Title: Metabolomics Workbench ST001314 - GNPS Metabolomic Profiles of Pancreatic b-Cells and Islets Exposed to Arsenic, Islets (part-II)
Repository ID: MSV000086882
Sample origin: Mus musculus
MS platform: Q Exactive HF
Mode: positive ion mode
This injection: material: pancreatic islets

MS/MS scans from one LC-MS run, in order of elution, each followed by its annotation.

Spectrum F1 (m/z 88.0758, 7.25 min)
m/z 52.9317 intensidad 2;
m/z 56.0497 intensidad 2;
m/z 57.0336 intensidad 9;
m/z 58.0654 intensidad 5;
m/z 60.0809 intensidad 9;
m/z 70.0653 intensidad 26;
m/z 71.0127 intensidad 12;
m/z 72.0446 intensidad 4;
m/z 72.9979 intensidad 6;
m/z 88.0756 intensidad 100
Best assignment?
C4H10NO+; most likely C4H9NO as [M+H]+. No structure assigned. Estimated probability 0.97.
Structure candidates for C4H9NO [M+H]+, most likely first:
  Dimethylacetamide, CC(=O)N(C)C, p=31%
  Isobutyramide, CC(C)C(N)=O, p=6%
  none of these, p=63%

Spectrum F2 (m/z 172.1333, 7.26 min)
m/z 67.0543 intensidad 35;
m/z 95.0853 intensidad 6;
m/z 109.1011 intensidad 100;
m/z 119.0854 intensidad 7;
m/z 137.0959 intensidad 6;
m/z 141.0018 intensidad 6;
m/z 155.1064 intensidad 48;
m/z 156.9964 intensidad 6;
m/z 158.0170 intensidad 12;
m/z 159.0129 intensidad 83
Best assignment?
Assigned ions: 155.1064 C9H15O2+, 119.0854 C9H11+, 109.1011 C8H13+, 67.0543 C5H7+. C9H18NO2+; most likely C9H14O2 as [M+NH4]+. No structure assigned. Estimated probability 0.97.

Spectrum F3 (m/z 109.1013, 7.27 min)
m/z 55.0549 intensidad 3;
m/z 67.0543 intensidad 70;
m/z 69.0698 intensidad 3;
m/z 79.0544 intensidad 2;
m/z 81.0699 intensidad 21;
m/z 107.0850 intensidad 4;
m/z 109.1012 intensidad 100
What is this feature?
The ion is C8H13+. Estimated probability 1.00.

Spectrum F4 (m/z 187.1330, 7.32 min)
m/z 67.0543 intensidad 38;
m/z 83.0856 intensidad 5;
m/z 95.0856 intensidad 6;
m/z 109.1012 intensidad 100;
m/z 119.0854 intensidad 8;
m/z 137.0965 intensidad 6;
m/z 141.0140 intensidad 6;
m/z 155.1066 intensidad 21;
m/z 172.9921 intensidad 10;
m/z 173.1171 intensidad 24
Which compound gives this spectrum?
C10H19O3+; most likely C10H18O3 as [M+H]+. No structure assigned. Estimated probability 0.97.
Structure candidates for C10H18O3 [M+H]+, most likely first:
  Methyl 9-oxononanoate, COC(=O)CCCCCCCC=O, p=17%
  none of these, p=83%

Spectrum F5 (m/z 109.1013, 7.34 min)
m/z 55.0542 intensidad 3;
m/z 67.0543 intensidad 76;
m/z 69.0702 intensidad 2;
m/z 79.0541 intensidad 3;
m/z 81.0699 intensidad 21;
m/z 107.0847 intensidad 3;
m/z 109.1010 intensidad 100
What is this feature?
The ion is C8H13+. Estimated probability 1.00.

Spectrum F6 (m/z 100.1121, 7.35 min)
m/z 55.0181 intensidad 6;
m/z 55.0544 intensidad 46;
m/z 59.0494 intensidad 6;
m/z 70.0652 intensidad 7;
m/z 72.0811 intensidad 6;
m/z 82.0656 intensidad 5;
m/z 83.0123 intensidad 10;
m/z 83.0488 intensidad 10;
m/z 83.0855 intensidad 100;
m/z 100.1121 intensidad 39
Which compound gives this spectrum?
Peaks explained: 83.0855 C6H11+, 72.0811 C4H10N+, 70.0652 C4H8N+, 55.0544 C4H7+. The ion is C6H14N+. Estimated probability 1.00.

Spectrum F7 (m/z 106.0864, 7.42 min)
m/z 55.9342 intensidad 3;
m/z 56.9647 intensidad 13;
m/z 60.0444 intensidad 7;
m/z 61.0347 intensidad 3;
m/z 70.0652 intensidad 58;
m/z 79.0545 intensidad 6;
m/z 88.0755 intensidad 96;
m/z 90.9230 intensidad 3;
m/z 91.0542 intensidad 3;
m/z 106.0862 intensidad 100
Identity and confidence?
Best structure, with high confidence: Diethanolamine, OCCNCCO (C4H11NO2, [M+H]+). Estimated probability 0.91.
Structure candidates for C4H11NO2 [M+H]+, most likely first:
  Diethanolamine, OCCNCCO, p=91%
  none of these, p=9%

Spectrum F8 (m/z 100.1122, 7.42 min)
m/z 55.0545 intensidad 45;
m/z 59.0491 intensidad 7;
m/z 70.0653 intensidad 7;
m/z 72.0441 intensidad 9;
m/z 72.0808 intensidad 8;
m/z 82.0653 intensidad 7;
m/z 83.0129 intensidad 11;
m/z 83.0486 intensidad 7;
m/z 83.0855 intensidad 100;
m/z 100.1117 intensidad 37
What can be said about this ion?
Fragment formulas: 83.0855 C6H11+, 72.0808 C4H10N+, 70.0653 C4H8N+, 55.0545 C4H7+. The ion is C6H14N+. Class: Organonitrogen compounds. Estimated probability 1.00.

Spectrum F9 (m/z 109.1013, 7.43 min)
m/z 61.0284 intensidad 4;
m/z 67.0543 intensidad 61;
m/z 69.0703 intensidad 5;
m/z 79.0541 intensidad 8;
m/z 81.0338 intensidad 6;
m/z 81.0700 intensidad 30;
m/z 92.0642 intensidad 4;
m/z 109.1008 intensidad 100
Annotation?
Main product ions: 81.0700 C6H9+, 79.0541 C6H7+, 69.0703 C5H9+, 67.0543 C5H7+. The ion is C8H13+. Estimated probability 1.00.

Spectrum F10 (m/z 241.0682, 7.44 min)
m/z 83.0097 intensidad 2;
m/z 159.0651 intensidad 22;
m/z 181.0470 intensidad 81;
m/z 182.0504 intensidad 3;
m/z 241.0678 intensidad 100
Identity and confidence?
Best structure, with high confidence: triacetin, CC(=O)OCC(COC(C)=O)OC(C)=O (C9H14O6, [M+Na]+). Class: Glycerolipids. Estimated probability 0.91.
Structure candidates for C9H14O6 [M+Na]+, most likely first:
  triacetin, CC(=O)OCC(COC(C)=O)OC(C)=O, p=91%
  none of these, p=9%

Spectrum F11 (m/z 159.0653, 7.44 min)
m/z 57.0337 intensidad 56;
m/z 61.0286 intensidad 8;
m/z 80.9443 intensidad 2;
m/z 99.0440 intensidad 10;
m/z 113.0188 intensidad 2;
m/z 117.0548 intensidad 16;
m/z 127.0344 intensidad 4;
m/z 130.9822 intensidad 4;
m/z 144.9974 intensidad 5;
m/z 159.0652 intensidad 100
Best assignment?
The ion is C7H11O4+. May be an in-source fragment. Estimated probability 1.00.

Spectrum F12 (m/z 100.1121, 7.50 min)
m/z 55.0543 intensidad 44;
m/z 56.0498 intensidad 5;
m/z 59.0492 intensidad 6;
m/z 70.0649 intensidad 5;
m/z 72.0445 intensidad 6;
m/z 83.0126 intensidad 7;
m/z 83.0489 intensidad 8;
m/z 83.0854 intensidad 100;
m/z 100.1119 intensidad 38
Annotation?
The ion is C6H14N+. Class: Organonitrogen compounds. Estimated probability 1.00.
